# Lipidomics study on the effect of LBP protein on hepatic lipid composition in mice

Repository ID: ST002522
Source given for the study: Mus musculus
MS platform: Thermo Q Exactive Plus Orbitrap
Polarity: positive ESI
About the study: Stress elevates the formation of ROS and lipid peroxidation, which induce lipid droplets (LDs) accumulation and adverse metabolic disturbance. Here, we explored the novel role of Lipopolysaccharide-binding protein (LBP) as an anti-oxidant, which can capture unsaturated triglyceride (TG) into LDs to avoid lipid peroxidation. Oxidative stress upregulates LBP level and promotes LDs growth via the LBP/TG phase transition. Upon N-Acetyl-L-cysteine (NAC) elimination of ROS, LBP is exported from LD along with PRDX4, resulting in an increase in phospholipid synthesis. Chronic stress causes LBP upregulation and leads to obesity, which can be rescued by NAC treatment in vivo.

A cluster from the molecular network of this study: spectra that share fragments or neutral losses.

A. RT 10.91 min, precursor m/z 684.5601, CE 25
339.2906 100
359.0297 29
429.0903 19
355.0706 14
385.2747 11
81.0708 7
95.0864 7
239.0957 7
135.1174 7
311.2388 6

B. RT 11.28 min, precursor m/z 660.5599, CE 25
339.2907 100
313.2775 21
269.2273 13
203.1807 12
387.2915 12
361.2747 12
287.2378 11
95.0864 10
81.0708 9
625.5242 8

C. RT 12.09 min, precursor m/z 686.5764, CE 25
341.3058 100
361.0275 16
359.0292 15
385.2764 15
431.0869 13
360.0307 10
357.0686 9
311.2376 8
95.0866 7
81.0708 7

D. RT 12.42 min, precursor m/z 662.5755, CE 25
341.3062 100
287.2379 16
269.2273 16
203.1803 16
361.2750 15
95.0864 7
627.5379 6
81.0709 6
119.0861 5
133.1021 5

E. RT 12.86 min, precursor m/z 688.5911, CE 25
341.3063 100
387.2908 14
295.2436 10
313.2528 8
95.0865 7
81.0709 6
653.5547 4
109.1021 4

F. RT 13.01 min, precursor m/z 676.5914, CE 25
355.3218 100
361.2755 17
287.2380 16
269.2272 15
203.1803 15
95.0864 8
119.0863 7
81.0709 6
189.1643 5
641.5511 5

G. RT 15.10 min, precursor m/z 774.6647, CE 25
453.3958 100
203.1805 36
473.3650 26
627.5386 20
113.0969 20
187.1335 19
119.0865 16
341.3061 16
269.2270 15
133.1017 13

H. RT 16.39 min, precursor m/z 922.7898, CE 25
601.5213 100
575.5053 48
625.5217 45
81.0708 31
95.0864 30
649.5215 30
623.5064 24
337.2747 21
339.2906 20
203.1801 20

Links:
E - D: 26.0156 (+C2H2)
E - C: 2.0147 (+H2)
F - D: 14.0159 (+CH2)
D - B: 2.0155 (+H2)
G - D: 112.0893 (+C7H12O)
C - A: 2.0162 (+H2)
H - B: 262.2298 (+C18H30O)

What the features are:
E: Fragments are those of a diacylglycerol. Mass fits DG 18:0_22:5, C43H74O5, as [M+NH4]+.
D: DG 18:0_20:4, C41H72O5, [M+NH4]+; diacylglycerol by its class-specific fragments.
C: Level 3: DG 18:0_22:6 | C43H72O5 | [M+NH4]+. Chain lengths come from the fragments; sn-positions and double-bond positions are open.
F: Lipid: DG 19:0_20:4 (C42H74O5, [M+NH4]+). Chain lengths come from the fragments; sn-positions and double-bond positions are open.
B: [M+NH4]+ of DG 38:5, C41H70O5 (rule-based lipid annotation).
G: Lipid: TG 45:4 (C48H84O6, [M+NH4]+).
A: Level 3: DG 18:1_22:6 | C43H70O5 | [M+NH4]+.
H: Level 3: TG 56:7 | C59H100O6 | [M+NH4]+.
